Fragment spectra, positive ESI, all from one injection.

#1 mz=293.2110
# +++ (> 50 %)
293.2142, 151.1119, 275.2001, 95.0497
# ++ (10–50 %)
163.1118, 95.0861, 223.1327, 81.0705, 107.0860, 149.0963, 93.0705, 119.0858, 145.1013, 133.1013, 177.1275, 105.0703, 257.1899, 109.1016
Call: No confident match or formula. Eluted at 5.6 min.

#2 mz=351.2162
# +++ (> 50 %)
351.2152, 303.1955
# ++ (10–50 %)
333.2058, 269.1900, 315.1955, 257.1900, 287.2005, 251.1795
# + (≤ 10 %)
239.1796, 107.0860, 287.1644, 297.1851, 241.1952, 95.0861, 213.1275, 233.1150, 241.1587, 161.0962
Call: Unassigned. Eluted at 5.8 min.

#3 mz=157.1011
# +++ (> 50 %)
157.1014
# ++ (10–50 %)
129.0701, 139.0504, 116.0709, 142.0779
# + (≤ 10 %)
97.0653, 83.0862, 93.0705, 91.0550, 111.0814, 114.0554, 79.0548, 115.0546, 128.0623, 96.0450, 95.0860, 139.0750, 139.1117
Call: Composition C12H13+; not identified further. Possibly formed in the source. Eluted at 5.8 min.

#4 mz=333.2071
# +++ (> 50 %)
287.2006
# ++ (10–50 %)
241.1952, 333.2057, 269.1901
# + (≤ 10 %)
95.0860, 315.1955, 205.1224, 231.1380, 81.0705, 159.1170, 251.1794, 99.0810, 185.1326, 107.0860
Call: Ion C20H29O4+, likely [M+H]+ of C20H28O4; structure open. Eluted at 5.9 min.
Ranked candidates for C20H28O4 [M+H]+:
pinusolidic acid, C=C1CCC2C(C)(C(=O)O)CCCC2(C)C1CCC1=CCOC1=O, p=0.12
not listed, p=0.88

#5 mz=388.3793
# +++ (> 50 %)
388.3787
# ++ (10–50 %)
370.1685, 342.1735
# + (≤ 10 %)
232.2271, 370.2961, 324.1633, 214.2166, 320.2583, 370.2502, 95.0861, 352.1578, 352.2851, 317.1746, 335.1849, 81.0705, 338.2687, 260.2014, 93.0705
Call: Unknown. Eluted at 6.0 min.

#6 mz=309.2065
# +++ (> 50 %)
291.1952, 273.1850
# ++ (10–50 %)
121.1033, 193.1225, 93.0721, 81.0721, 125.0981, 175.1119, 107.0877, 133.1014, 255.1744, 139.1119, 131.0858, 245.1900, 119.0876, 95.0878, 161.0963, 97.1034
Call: Composition C18H29O4+; not identified further. Eluted at 6.0 min.

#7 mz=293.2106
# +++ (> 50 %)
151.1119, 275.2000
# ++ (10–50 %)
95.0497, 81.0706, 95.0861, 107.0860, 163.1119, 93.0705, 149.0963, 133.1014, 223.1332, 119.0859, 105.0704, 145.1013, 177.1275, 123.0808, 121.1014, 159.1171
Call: No annotation. Eluted at 6.0 min.

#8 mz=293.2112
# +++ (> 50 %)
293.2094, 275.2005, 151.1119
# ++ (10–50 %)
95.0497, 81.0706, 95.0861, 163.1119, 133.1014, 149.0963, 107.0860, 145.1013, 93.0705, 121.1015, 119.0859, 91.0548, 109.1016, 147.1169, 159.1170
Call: No annotation. Eluted at 6.1 min.

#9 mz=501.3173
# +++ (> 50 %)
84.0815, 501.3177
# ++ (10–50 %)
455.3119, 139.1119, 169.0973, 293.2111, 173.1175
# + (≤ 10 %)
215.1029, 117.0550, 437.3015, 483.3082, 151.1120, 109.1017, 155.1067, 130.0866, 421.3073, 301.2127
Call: Formula C25H44N2O8 ([M+H]+), rings plus double bonds: 5. No structure assigned. Eluted at 6.1 min.

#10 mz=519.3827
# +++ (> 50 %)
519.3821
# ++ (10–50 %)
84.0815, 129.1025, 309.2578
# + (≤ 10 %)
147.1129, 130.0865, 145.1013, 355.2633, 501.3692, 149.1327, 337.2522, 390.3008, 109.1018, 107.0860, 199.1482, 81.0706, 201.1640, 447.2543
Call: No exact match. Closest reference: Lys-DCA, CC(CCC(=O)NC(CCCCN)C(=O)O)C1CCC2C3CCC4CC(O)CCC4(C)C3CC(O)C12C ([M+H-H2O]+ 503.3843), shifted by +15.9949 (+O). That gives C30H51N2O5+. Treat the relationship as a lead only. Eluted at 6.2 min.

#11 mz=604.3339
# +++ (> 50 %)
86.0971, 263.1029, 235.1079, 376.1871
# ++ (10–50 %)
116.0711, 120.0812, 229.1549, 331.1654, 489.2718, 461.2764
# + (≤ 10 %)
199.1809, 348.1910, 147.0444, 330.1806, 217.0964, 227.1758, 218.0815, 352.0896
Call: Ion C30H46N5O8+, likely [M+H]+ of C30H45N5O8; structure open. Likely class: Polypeptides. Eluted at 6.2 min.

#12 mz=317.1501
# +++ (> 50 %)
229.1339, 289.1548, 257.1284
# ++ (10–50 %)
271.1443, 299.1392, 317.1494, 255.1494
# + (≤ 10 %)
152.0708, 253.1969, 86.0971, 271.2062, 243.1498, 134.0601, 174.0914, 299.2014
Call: Ion C17H21N2O4+, likely [M+H]+ of C17H20N2O4; structure open. Likely class: Tetrapyrroles and derivatives. Eluted at 6.2 min.
Ranked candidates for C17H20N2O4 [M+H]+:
CCC1=C(C)C(=O)NC1=Cc1[nH]c(C=O)c(CCC(=O)O)c1C (in silico), p=0.11
CCC1=C(C)C(=Cc2[nH]c(C=O)c(CCC(=O)O)c2C)NC1=O (in silico), p=0.05
not listed, p=0.84

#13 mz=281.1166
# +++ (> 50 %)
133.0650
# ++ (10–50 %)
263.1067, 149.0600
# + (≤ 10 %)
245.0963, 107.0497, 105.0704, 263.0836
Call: Composition C18H17O3+; not identified further. Likely class: Furanoid lignans. Eluted at 6.2 min.
Ranked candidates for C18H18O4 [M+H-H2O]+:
Enterolactone, O=C1OCC(Cc2cccc(O)c2)C1Cc1cccc(O)c1, p=0.30
not listed, p=0.70

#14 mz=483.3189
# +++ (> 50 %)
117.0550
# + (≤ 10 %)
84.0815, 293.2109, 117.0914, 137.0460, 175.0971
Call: No annotation. Eluted at 6.3 min.

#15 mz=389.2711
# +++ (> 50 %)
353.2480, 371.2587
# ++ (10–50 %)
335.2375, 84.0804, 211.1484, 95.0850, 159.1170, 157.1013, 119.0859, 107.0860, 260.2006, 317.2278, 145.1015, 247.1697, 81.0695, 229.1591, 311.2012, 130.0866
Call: Unknown. Eluted at 6.3 min.

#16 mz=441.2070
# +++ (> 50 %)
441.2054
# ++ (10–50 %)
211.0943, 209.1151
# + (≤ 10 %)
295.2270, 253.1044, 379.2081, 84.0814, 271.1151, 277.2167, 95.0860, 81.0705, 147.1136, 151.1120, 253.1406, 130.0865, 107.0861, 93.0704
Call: Unassigned. Eluted at 6.3 min.

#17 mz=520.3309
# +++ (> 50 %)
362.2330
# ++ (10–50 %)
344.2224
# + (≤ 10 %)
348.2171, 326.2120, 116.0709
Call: No confident match or formula. Eluted at 6.4 min.

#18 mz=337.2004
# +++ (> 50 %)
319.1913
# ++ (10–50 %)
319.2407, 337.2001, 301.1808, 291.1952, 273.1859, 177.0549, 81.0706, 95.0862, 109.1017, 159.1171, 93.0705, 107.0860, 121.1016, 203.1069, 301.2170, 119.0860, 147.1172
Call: Composition C19H29O5+; not identified further. Eluted at 6.5 min.
Ranked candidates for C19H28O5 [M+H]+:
2,3-Seco-5-androstan-17-one-2,3-dicarboxylic acid, CC12CCC3C(CCC(CC(=O)O)C3(C)CC(=O)O)C1CCC2=O, p=0.06
CC1(CCC(=O)O)C(=O)CCC2C1CCC1(C)C(C(=O)O)CCC21, p=0.04
not listed, p=0.90

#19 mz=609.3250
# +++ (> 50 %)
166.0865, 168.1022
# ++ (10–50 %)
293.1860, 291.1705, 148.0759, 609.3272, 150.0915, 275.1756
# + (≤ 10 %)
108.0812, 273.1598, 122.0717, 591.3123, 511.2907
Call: Ion C33H45N4O7+, likely [M+H]+ of C33H44N4O7; structure open. Likely class: Tetrapyrroles and derivatives. Eluted at 6.6 min.

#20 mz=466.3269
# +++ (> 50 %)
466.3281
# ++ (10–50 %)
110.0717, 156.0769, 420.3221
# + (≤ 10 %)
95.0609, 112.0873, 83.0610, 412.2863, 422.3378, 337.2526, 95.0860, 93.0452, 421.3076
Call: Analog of FA 18:1 amide of histidine; mass difference +46.0055, +CH2O2. Likely C25H43N3O5, observed as [M+H]+. The formula is firmer than the structure. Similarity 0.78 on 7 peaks. Eluted at 6.6 min.

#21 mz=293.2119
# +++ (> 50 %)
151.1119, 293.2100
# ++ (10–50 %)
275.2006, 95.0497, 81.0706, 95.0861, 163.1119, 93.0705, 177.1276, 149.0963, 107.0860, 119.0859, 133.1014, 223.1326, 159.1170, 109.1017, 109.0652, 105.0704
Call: Unassigned. Eluted at 6.7 min.

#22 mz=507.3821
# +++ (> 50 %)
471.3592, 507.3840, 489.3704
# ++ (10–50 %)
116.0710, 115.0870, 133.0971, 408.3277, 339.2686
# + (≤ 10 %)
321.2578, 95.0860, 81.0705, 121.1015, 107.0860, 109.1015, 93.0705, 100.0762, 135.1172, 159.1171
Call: Ornithine-HDCA, C29H50N2O5, [M+H]+, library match (level 2). SMILES CC(CCC(=O)NC(CCCN)C(=O)O)C1CCC2C3CC(O)C4CC(O)CCC4(C)C3CCC12C The spectrum does not separate it from Ornithine-UDCA (CC(CCC(=O)NC(CCCN)C(=O)O)C1CCC2C3C(O)CC4CC(O)CCC4(C)C3CCC12C). Eluted at 6.7 min.

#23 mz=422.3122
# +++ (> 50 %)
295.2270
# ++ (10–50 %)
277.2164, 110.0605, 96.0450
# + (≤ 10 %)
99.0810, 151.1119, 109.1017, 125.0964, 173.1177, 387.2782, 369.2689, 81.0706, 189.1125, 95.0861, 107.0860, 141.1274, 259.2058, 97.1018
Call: Composition C21H44NO7+; not identified further. Likely class: Fatty Acyls. Eluted at 6.7 min.

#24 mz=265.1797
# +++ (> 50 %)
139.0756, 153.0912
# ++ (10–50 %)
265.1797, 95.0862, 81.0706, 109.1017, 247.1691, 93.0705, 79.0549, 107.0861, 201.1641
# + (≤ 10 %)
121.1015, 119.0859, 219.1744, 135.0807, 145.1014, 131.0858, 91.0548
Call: Composition C16H25O3+; not identified further. Eluted at 6.7 min.

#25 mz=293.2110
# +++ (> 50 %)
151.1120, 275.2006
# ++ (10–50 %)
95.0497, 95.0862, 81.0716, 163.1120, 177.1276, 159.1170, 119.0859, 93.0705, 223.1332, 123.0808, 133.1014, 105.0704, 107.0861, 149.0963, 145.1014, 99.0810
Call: No confident match or formula. Eluted at 6.7 min.

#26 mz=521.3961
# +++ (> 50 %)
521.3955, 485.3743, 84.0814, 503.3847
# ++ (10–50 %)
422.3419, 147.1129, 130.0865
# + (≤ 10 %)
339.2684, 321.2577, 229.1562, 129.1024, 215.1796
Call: Ion C30H53N2O5+, likely [M+H]+ of C30H52N2O5; structure open. Likely class: Steroids and steroid derivatives. Eluted at 6.8 min.

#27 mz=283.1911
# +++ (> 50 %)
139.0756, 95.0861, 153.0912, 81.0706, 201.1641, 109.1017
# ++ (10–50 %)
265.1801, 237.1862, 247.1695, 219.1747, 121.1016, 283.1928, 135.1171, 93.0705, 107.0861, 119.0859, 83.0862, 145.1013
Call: Composition C16H27O4+; not identified further. Eluted at 6.8 min.

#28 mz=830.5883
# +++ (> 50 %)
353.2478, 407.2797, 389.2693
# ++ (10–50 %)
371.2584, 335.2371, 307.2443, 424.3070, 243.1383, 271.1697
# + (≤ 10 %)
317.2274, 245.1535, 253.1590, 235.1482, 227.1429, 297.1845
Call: No annotation. Eluted at 6.8 min.

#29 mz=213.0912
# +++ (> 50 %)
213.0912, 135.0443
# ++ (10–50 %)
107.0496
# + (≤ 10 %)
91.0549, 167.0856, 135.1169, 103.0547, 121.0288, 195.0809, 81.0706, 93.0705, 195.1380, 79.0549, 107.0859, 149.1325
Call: Composition C14H13O2+; not identified further. Eluted at 6.9 min.

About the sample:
Species: Mus musculus
Mass spectrometer: Q Exactive
Preparation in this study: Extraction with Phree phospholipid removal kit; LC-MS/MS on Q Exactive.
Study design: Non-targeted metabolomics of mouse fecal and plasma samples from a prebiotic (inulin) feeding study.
Extract: Phree phospholipid removal kit
Material: feces
Treatment: inulin prebiotic
Study: Plasma and Fecal Samples
Keywords: metabolomics, plasma
MassIVE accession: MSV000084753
